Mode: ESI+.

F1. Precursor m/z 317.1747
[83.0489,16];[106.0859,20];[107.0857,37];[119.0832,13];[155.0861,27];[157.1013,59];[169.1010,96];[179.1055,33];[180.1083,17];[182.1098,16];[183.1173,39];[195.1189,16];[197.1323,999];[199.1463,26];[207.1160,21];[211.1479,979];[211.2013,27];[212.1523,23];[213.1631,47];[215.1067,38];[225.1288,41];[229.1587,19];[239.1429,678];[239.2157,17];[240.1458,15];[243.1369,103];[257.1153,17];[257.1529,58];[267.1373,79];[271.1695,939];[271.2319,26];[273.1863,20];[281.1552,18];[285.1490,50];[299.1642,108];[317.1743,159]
Composition C19H25O4+; not identified further. Confidence 1.00. Retention time: 116 s.
Peak assignments: m/z 157.1013 C12H13+; m/z 169.1010 C13H13+; m/z 197.1323 C15H17+; m/z 211.1479 C16H19+; m/z 213.1631 C16H21+; m/z 239.1429 C17H19O+ (loss of C2H6O3); m/z 243.1369 C16H19O2+ (loss of C3H6O2); m/z 257.1529 C17H21O2+ (loss of C2H4O2); m/z 267.1373 C18H19O2+ (loss of CH6O2); m/z 271.1695 C18H23O2+ (loss of CH2O2); m/z 285.1490 C18H21O3+ (loss of CH4O); m/z 299.1642 C19H23O3+ (loss of H2O); m/z 317.1743 C19H25O4+ precursor

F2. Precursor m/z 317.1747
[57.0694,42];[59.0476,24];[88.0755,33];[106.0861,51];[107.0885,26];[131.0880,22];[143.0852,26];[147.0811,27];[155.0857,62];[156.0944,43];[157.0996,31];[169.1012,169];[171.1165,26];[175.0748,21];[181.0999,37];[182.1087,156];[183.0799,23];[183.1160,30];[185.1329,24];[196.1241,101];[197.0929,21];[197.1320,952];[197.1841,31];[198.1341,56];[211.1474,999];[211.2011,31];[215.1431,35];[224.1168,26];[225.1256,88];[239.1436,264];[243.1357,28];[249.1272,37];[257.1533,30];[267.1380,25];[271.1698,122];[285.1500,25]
Composition C19H25O4+; not identified further. Confidence 1.00. Retention time: 116 s.
Peak assignments: m/z 57.0694 C4H9+; m/z 155.0857 C12H11+; m/z 169.1012 C13H13+; m/z 182.1087 C14H14+•; m/z 196.1241 C15H16+•; m/z 197.1320 C15H17+; m/z 211.1474 C16H19+; m/z 239.1436 C17H19O+ (loss of C2H6O3); m/z 271.1698 C18H23O2+ (loss of CH2O2)

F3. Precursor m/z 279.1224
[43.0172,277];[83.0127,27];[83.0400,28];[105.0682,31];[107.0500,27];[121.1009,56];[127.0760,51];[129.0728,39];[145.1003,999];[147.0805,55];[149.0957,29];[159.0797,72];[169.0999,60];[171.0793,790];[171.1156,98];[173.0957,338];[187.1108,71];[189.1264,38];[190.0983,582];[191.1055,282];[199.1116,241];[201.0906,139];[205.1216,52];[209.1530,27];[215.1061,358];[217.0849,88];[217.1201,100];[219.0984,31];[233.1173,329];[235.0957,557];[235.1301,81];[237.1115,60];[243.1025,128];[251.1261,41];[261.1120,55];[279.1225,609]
C15H19O5+; most likely C15H18O5 as [M+H]+. No structure assigned. Confidence 0.97. Retention time: 118 s.
Peak assignments: m/z 43.0172 C2H3O+; m/z 121.1009 C9H13+; m/z 127.0760 C7H11O2+; m/z 145.1003 C11H13+; m/z 147.0805 C10H11O+; m/z 159.0797 C11H11O+; m/z 169.0999 C13H13+; m/z 171.0793 C12H11O+; m/z 171.1156 C13H15+; m/z 173.0957 C12H13O+; m/z 187.1108 C13H15O+ (loss of C2H4O4); m/z 190.0983 C12H14O2+•; m/z 191.1055 C12H15O2+ (loss of C3H4O3); m/z 199.1116 C14H15O+ (loss of CH4O4); m/z 201.0906 C13H13O2+ (loss of C2H6O3); m/z 205.1216 C13H17O2+ (loss of C2H2O3); m/z 215.1061 C14H15O2+ (loss of CH2O2 + H2O); m/z 217.0849 C13H13O3+ (loss of C2H6O2); m/z 233.1173 C14H17O3+ (loss of CH2O2); m/z 235.0957 C13H15O4+ (loss of C2H4O); m/z 237.1115 C13H17O4+ (loss of C2H2O); m/z 251.1261 C14H19O4+ (loss of CO); m/z 261.1120 C15H17O4+ (loss of H2O); m/z 279.1225 C15H19O5+ precursor

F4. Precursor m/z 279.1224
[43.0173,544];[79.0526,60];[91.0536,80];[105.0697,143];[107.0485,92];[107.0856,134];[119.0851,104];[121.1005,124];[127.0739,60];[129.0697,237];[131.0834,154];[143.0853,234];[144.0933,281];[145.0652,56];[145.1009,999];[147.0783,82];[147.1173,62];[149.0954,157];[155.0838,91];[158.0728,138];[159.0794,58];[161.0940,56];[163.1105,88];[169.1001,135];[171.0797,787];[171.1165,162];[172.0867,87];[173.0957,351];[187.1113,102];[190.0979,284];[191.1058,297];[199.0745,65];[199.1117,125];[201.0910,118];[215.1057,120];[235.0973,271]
C15H19O5+; most likely C15H18O5 as [M+H]+. No structure assigned. Confidence 0.90. Retention time: 118 s.
Peak assignments: m/z 43.0173 C2H3O+; m/z 91.0536 C7H7+; m/z 105.0697 C8H9+; m/z 107.0485 C7H7O+; m/z 107.0856 C8H11+; m/z 119.0851 C9H11+; m/z 121.1005 C9H13+; m/z 129.0697 C10H9+; m/z 143.0853 C11H11+; m/z 144.0933 C11H12+•; m/z 145.0652 C10H9O+; m/z 145.1009 C11H13+; m/z 147.1173 C11H15+; m/z 149.0954 C10H13O+; m/z 158.0728 C11H10O+•; m/z 159.0794 C11H11O+; m/z 163.1105 C11H15O+; m/z 169.1001 C13H13+; m/z 171.0797 C12H11O+; m/z 171.1165 C13H15+; m/z 173.0957 C12H13O+; m/z 187.1113 C13H15O+ (loss of C2H4O4); m/z 190.0979 C12H14O2+•; m/z 191.1058 C12H15O2+ (loss of C3H4O3); m/z 199.0745 C13H11O2+ (loss of C2H8O3); m/z 199.1117 C14H15O+ (loss of CH4O4); m/z 201.0910 C13H13O2+ (loss of C2H6O3); m/z 215.1057 C14H15O2+ (loss of CH2O2 + H2O); m/z 235.0973 C13H15O4+ (loss of C2H4O)

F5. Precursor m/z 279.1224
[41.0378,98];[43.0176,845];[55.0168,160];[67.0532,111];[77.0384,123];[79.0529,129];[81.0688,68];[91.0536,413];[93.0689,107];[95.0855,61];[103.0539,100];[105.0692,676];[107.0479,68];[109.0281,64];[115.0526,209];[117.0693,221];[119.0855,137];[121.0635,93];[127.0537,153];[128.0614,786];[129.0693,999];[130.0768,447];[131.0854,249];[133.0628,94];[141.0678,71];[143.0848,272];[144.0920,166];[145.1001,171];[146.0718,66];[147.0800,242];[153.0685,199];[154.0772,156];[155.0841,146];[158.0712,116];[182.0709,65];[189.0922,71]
Level 3: related to the [M+H-2H2O]+ ion of a known compound, C=C1C(=O)OC2C1CCC(C)C(CCC(=O)O)C2(C)O, with +O2 (+31.9898 Da). That gives C15H19O5+. Treat the relationship as a lead only. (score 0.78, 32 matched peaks). Retention time: 118 s.
Peak assignments: m/z 41.0378 C3H5+; m/z 43.0176 C2H3O+; m/z 55.0168 C3H3O+; m/z 67.0532 C5H7+; m/z 81.0688 C6H9+; m/z 91.0536 C7H7+; m/z 93.0689 C7H9+; m/z 103.0539 C8H7+; m/z 105.0692 C8H9+; m/z 117.0693 C9H9+; m/z 119.0855 C9H11+; m/z 128.0614 C10H8+•; m/z 129.0693 C10H9+; m/z 130.0768 C10H10+•; m/z 131.0854 C10H11+; m/z 143.0848 C11H11+; m/z 145.1001 C11H13+; m/z 147.0800 C10H11O+

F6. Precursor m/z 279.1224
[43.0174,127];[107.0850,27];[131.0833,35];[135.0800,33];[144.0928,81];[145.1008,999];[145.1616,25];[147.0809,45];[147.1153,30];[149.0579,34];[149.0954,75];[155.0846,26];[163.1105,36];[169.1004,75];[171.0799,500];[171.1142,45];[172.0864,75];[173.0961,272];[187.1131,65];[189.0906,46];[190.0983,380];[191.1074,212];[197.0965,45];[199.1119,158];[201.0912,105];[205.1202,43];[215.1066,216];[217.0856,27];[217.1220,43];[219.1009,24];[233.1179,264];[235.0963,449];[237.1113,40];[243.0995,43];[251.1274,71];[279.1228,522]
C15H19O5+; most likely C15H18O5 as [M+H]+. No structure assigned. Confidence 0.97. Retention time: 119 s.
Peak assignments: m/z 43.0174 C2H3O+; m/z 145.1008 C11H13+; m/z 147.0809 C10H11O+; m/z 149.0954 C10H13O+; m/z 169.1004 C13H13+; m/z 171.0799 C12H11O+; m/z 173.0961 C12H13O+; m/z 189.0906 C12H13O2+ (loss of C3H6O3); m/z 190.0983 C12H14O2+•; m/z 197.0965 C14H13O+ (loss of CH6O4); m/z 199.1119 C14H15O+ (loss of CH4O4); m/z 201.0912 C13H13O2+ (loss of C2H6O3); m/z 215.1066 C14H15O2+ (loss of CH2O2 + H2O); m/z 217.1220 C14H17O2+ (loss of CH2O3); m/z 233.1179 C14H17O3+ (loss of CH2O2); m/z 235.0963 C13H15O4+ (loss of C2H4O); m/z 237.1113 C13H17O4+ (loss of C2H2O); m/z 251.1274 C14H19O4+ (loss of CO); m/z 279.1228 C15H19O5+ precursor

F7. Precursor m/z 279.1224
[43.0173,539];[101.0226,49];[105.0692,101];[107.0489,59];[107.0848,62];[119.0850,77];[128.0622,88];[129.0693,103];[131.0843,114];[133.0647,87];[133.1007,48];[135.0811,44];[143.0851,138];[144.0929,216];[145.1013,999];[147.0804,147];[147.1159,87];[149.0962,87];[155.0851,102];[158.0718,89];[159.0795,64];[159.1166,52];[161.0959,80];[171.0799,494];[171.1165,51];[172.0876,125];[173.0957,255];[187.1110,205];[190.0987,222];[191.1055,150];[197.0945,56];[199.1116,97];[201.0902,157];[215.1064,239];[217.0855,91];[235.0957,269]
C15H19O5+; most likely C15H18O5 as [M+H]+. No structure assigned. Confidence 0.89. Retention time: 119 s.
Peak assignments: m/z 43.0173 C2H3O+; m/z 101.0226 C4H5O3+; m/z 105.0692 C8H9+; m/z 107.0489 C7H7O+; m/z 107.0848 C8H11+; m/z 119.0850 C9H11+; m/z 129.0693 C10H9+; m/z 131.0843 C10H11+; m/z 133.0647 C9H9O+; m/z 133.1007 C10H13+; m/z 135.0811 C9H11O+; m/z 143.0851 C11H11+; m/z 144.0929 C11H12+•; m/z 145.1013 C11H13+; m/z 147.0804 C10H11O+; m/z 147.1159 C11H15+; m/z 149.0962 C10H13O+; m/z 155.0851 C12H11+; m/z 159.0795 C11H11O+; m/z 159.1166 C12H15+; m/z 161.0959 C11H13O+; m/z 171.0799 C12H11O+; m/z 171.1165 C13H15+; m/z 172.0876 C12H12O+•; m/z 173.0957 C12H13O+; m/z 187.1110 C13H15O+ (loss of C2H4O4); m/z 190.0987 C12H14O2+•; m/z 191.1055 C12H15O2+ (loss of C3H4O3); m/z 199.1116 C14H15O+ (loss of CH4O4); m/z 201.0902 C13H13O2+ (loss of C2H6O3); m/z 215.1064 C14H15O2+ (loss of CH2O2 + H2O); m/z 217.0855 C13H13O3+ (loss of C2H6O2); m/z 235.0957 C13H15O4+ (loss of C2H4O)

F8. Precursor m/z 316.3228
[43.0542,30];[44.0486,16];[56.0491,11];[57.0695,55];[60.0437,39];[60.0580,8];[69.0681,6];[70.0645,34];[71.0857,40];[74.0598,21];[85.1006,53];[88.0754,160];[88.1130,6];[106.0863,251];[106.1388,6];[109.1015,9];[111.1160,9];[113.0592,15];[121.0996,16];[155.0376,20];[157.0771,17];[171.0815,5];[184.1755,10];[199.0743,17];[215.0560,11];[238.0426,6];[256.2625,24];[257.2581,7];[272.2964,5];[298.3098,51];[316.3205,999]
Composition C19H42NO2+; not identified further. Confidence 1.00. Retention time: 122 s.
Peak assignments: m/z 43.0542 C3H7+; m/z 57.0695 C4H9+; m/z 71.0857 C5H11+; m/z 85.1006 C6H13+; m/z 256.2625 C16H34NO+ (loss of C3H8O); m/z 298.3098 C19H40NO+ (loss of H2O); m/z 316.3205 C19H42NO2+ precursor

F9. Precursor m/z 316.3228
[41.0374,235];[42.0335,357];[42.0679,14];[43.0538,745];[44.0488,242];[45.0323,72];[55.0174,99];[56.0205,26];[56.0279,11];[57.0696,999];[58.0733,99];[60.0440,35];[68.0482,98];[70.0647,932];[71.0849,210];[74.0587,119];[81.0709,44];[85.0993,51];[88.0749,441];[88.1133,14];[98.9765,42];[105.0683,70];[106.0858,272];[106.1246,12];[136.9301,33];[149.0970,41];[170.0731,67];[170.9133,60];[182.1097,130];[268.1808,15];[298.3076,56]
C19H42NO2+; most likely C19H41NO2 as [M+H]+. No structure assigned. Confidence 0.92. Retention time: 122 s.
Chance of each structure for C19H41NO2 [M+H]+: 2-[2-hydroxyethyl(pentadecyl)amino]ethanol, CCCCCCCCCCCCCCCN(CCO)CCO (0.44); 2-[2-hydroxyethyl(13-methyltetradecyl)amino]ethanol, CC(C)CCCCCCCCCCCCN(CCO)CCO (0.04); other (0.52)
Peak assignments: m/z 42.0335 C2H4N+; m/z 43.0538 C3H7+; m/z 44.0488 C2H6N+; m/z 55.0174 C3H3O+; m/z 57.0696 C4H9+; m/z 70.0647 C4H8N+; m/z 71.0849 C5H11+; m/z 88.0749 C4H10NO+; m/z 106.0858 C4H12NO2+

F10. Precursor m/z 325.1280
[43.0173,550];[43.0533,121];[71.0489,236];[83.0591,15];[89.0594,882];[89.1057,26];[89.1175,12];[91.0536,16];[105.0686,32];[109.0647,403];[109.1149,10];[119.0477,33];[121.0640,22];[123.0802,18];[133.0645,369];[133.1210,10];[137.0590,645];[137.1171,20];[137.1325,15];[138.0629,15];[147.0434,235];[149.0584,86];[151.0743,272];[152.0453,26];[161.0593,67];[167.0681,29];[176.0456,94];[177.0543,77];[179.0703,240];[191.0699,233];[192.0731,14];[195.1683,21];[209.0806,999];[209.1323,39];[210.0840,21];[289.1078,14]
C16H21O7+; most likely C16H20O7 as [M+H]+. No structure assigned. Confidence 0.93. Retention time: 124 s.
Chance of each structure for C16H20O7 [M+H]+: COc1cc(C(O)C(C)OC(=O)C2(C)OC2C)cc2c1OCO2 (in silico) (0.13); other (0.87)
Peak assignments: m/z 43.0173 C2H3O+; m/z 43.0533 C3H7+; m/z 71.0489 C4H7O+; m/z 89.0594 C4H9O2+; m/z 109.0647 C7H9O+; m/z 133.0645 C9H9O+; m/z 137.0590 C8H9O2+; m/z 147.0434 C9H7O2+; m/z 149.0584 C9H9O2+; m/z 151.0743 C9H11O2+; m/z 161.0593 C10H9O2+; m/z 177.0543 C10H9O3+; m/z 179.0703 C10H11O3+; m/z 191.0699 C11H11O3+; m/z 209.0806 C11H13O4+

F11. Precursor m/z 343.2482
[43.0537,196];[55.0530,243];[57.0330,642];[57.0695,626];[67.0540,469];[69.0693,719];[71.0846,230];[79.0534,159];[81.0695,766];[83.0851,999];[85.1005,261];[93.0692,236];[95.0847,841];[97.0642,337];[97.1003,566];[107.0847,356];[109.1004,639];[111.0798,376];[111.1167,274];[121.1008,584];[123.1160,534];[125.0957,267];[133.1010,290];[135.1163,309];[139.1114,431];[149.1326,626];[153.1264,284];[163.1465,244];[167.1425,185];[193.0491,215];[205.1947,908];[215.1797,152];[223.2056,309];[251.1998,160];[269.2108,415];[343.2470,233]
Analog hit: MG 16:1 | [M+H-H2O]+ | delta +31.9898 | +O2. That gives C19H35O5+. Reads as two more oxygens. The scaffold is a hypothesis. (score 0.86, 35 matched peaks). Retention time: 124 s.
Peak assignments: m/z 57.0330 C3H5O+; m/z 57.0695 C4H9+; m/z 67.0540 C5H7+; m/z 69.0693 C5H9+; m/z 71.0846 C5H11+; m/z 79.0534 C6H7+; m/z 81.0695 C6H9+; m/z 83.0851 C6H11+; m/z 85.1005 C6H13+; m/z 93.0692 C7H9+; m/z 95.0847 C7H11+; m/z 97.0642 C6H9O+; m/z 97.1003 C7H13+; m/z 107.0847 C8H11+; m/z 109.1004 C8H13+; m/z 111.0798 C7H11O+; m/z 111.1167 C8H15+; m/z 121.1008 C9H13+; m/z 123.1160 C9H15+; m/z 125.0957 C8H13O+; m/z 135.1163 C10H15+; m/z 139.1114 C9H15O+; m/z 149.1326 C11H17+; m/z 153.1264 C10H17O+; m/z 167.1425 C11H19O+; m/z 251.1998 C16H27O2+ (loss of C3H8O3); m/z 269.2108 C16H29O3+ (loss of C3H6O2); m/z 343.2470 C19H35O5+ precursor

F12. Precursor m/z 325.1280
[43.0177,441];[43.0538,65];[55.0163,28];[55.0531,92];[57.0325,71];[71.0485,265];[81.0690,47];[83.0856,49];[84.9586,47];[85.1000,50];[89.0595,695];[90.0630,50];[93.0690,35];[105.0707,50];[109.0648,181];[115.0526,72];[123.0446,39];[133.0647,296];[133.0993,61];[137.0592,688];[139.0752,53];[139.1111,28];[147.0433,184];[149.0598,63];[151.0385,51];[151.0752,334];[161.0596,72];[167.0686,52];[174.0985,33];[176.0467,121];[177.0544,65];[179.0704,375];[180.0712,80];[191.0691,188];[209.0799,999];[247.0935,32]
C16H21O7+; most likely C16H20O7 as [M+H]+. No structure assigned. Confidence 0.91. Retention time: 129 s.
Chance of each structure for C16H20O7 [M+H]+: COc1cc(C(O)C(C)OC(=O)C2(C)OC2C)cc2c1OCO2 (in silico) (0.13); other (0.87)
Peak assignments: m/z 43.0177 C2H3O+; m/z 43.0538 C3H7+; m/z 55.0531 C4H7+; m/z 57.0325 C3H5O+; m/z 71.0485 C4H7O+; m/z 81.0690 C6H9+; m/z 83.0856 C6H11+; m/z 89.0595 C4H9O2+; m/z 105.0707 C8H9+; m/z 109.0648 C7H9O+; m/z 133.0647 C9H9O+; m/z 137.0592 C8H9O2+; m/z 139.0752 C8H11O2+; m/z 147.0433 C9H7O2+; m/z 149.0598 C9H9O2+; m/z 151.0385 C8H7O3+; m/z 151.0752 C9H11O2+; m/z 161.0596 C10H9O2+; m/z 176.0467 C10H8O3+•; m/z 177.0544 C10H9O3+; m/z 179.0704 C10H11O3+; m/z 191.0691 C11H11O3+; m/z 209.0799 C11H13O4+

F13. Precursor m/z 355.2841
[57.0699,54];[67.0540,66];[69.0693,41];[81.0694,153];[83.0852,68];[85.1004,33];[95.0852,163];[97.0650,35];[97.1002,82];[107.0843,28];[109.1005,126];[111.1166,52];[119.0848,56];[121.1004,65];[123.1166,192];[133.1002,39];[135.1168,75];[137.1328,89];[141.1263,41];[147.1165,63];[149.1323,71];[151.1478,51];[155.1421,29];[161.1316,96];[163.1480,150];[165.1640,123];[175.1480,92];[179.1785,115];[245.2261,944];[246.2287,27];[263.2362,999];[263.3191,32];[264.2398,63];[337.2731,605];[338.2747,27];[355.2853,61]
[M+H]+ of MG 18:2, C21H38O4; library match, given at the level the spectrum supports. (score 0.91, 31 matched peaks). Retention time: 132 s.
Peak assignments: m/z 81.0694 C6H9+; m/z 83.0852 C6H11+; m/z 85.1004 C6H13+; m/z 95.0852 C7H11+; m/z 97.0650 C6H9O+; m/z 97.1002 C7H13+; m/z 109.1005 C8H13+; m/z 111.1166 C8H15+; m/z 119.0848 C9H11+; m/z 121.1004 C9H13+; m/z 123.1166 C9H15+; m/z 133.1002 C10H13+; m/z 135.1168 C10H15+; m/z 137.1328 C10H17+; m/z 141.1263 C9H17O+; m/z 147.1165 C11H15+; m/z 149.1323 C11H17+; m/z 151.1478 C11H19+; m/z 155.1421 C10H19O+; m/z 161.1316 C12H17+; m/z 163.1480 C12H19+; m/z 165.1640 C12H21+; m/z 175.1480 C13H19+; m/z 179.1785 C13H23+; m/z 245.2261 C18H29+; m/z 263.2362 C18H31O+ (loss of C3H8O3); m/z 337.2731 C21H37O3+ (loss of H2O); m/z 355.2853 C21H39O4+ precursor

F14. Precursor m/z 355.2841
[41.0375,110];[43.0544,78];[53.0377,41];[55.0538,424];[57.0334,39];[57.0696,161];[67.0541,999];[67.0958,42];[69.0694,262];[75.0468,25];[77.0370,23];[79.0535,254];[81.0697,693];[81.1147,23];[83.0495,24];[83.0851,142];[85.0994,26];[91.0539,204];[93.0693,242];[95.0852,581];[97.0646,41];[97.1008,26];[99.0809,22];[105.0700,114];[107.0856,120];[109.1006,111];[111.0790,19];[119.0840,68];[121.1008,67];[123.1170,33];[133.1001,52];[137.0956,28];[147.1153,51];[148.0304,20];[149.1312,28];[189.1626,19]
Level 3: C21H38O4 | [M+H]+ | MG 18:2 or isomer. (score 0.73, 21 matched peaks). Retention time: 132 s.
Peak assignments: m/z 53.0377 C4H5+; m/z 55.0538 C4H7+; m/z 57.0334 C3H5O+; m/z 57.0696 C4H9+; m/z 67.0541 C5H7+; m/z 69.0694 C5H9+; m/z 79.0535 C6H7+; m/z 81.0697 C6H9+; m/z 83.0495 C5H7O+; m/z 83.0851 C6H11+; m/z 91.0539 C7H7+; m/z 93.0693 C7H9+; m/z 95.0852 C7H11+; m/z 97.0646 C6H9O+; m/z 97.1008 C7H13+; m/z 105.0700 C8H9+; m/z 107.0856 C8H11+; m/z 109.1006 C8H13+; m/z 121.1008 C9H13+

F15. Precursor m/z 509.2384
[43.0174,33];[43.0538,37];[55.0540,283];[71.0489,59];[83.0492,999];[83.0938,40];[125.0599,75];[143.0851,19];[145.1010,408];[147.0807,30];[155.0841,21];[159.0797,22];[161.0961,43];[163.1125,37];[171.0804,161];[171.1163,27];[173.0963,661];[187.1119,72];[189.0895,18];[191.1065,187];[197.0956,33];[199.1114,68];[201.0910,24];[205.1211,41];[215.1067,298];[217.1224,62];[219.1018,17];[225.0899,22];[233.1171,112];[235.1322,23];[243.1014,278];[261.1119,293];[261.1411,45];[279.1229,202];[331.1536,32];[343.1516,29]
[M+H]+ of C26H36O10. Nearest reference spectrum Nortrilobolide, CC=C(C)C(=O)OC1CC2C(=C1C)C1OC(=O)C(C)(O)C1(O)C(OC(=O)CCC)CC2(C)OC(C)=O; the fit is partial, so an isomer is as likely. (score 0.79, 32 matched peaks). Retention time: 155 s.
Peak assignments: m/z 83.0492 C5H7O+; m/z 125.0599 C7H9O2+; m/z 143.0851 C11H11+; m/z 145.1010 C11H13+; m/z 147.0807 C10H11O+; m/z 159.0797 C11H11O+; m/z 161.0961 C11H13O+; m/z 171.0804 C12H11O+; m/z 171.1163 C13H15+; m/z 173.0963 C12H13O+; m/z 187.1119 C13H15O+; m/z 191.1065 C12H15O2+; m/z 197.0956 C14H13O+; m/z 199.1114 C14H15O+; m/z 201.0910 C13H13O2+; m/z 215.1067 C14H15O2+; m/z 217.1224 C14H17O2+; m/z 225.0899 C15H13O2+; m/z 233.1171 C14H17O3+; m/z 235.1322 C14H19O3+; m/z 243.1014 C15H15O3+; m/z 261.1119 C15H17O4+; m/z 279.1229 C15H19O5+; m/z 343.1516 C20H23O5+

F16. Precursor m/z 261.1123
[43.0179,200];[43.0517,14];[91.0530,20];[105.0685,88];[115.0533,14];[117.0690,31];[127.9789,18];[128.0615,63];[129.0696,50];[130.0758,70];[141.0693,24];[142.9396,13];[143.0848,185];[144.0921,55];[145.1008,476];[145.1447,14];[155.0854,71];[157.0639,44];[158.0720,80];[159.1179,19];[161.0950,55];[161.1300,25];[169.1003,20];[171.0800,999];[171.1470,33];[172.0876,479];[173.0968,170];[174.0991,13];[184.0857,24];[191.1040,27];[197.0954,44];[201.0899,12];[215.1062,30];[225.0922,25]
Composition C15H17O4+; not identified further. May be an in-source fragment. Confidence 1.00. Retention time: 156 s.
Peak assignments: m/z 43.0179 C2H3O+; m/z 129.0696 C10H9+; m/z 143.0848 C11H11+; m/z 145.1008 C11H13+; m/z 155.0854 C12H11+; m/z 157.0639 C11H9O+; m/z 161.0950 C11H13O+; m/z 171.0800 C12H11O+ (loss of C3H6O3); m/z 172.0876 C12H12O+•; m/z 197.0954 C14H13O+ (loss of CH2O2 + H2O)

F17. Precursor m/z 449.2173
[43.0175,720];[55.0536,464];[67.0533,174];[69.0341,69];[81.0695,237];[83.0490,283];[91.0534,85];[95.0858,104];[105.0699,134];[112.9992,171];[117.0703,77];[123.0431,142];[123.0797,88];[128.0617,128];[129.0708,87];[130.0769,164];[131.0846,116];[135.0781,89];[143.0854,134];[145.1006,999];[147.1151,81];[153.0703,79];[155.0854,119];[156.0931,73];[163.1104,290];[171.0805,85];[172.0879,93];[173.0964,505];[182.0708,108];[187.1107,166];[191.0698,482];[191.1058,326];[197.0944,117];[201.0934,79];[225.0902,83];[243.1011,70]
C24H33O8+; most likely C24H32O8 as [M+H]+. No structure assigned. Confidence 0.94. Retention time: 157 s.
Peak assignments: m/z 43.0175 C2H3O+; m/z 55.0536 C4H7+; m/z 67.0533 C5H7+; m/z 69.0341 C4H5O+; m/z 81.0695 C6H9+; m/z 83.0490 C5H7O+; m/z 91.0534 C7H7+; m/z 95.0858 C7H11+; m/z 105.0699 C8H9+; m/z 117.0703 C9H9+; m/z 123.0431 C7H7O2+; m/z 123.0797 C8H11O+; m/z 128.0617 C10H8+•; m/z 130.0769 C10H10+•; m/z 131.0846 C10H11+; m/z 143.0854 C11H11+; m/z 145.1006 C11H13+; m/z 153.0703 C12H9+; m/z 155.0854 C12H11+; m/z 171.0805 C12H11O+; m/z 173.0964 C12H13O+; m/z 187.1107 C13H15O+; m/z 191.0698 C11H11O3+; m/z 191.1058 C12H15O2+; m/z 225.0902 C15H13O2+; m/z 243.1011 C15H15O3+

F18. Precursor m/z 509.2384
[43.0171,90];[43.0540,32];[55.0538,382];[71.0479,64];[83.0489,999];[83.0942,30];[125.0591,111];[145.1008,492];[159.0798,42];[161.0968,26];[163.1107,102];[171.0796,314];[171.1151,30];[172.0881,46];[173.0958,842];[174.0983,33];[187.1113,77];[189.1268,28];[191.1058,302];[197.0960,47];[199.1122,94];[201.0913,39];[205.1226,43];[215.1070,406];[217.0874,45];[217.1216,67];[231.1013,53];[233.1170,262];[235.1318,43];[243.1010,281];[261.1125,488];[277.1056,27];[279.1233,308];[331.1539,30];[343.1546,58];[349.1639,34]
Formula C26H36O10, ion [M+H]+. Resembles Nortrilobolide (CC=C(C)C(=O)OC1CC2C(=C1C)C1OC(=O)C(C)(O)C1(O)C(OC(=O)CCC)CC2(C)OC(C)=O) but not peak for peak; possibly an isomer. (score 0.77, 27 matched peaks). Retention time: 157 s.
Peak assignments: m/z 83.0489 C5H7O+; m/z 125.0591 C7H9O2+; m/z 145.1008 C11H13+; m/z 159.0798 C11H11O+; m/z 163.1107 C11H15O+; m/z 171.0796 C12H11O+; m/z 173.0958 C12H13O+; m/z 187.1113 C13H15O+; m/z 191.1058 C12H15O2+; m/z 197.0960 C14H13O+; m/z 199.1122 C14H15O+; m/z 201.0913 C13H13O2+; m/z 215.1070 C14H15O2+; m/z 217.1216 C14H17O2+; m/z 233.1170 C14H17O3+; m/z 235.1318 C14H19O3+; m/z 243.1010 C15H15O3+; m/z 261.1125 C15H17O4+; m/z 279.1233 C15H19O5+; m/z 343.1546 C20H23O5+

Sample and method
Organism: Thapsia garganica
Preparation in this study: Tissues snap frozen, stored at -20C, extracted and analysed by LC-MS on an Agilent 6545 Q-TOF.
Data set: Thapsia Chemical Defense
Accession: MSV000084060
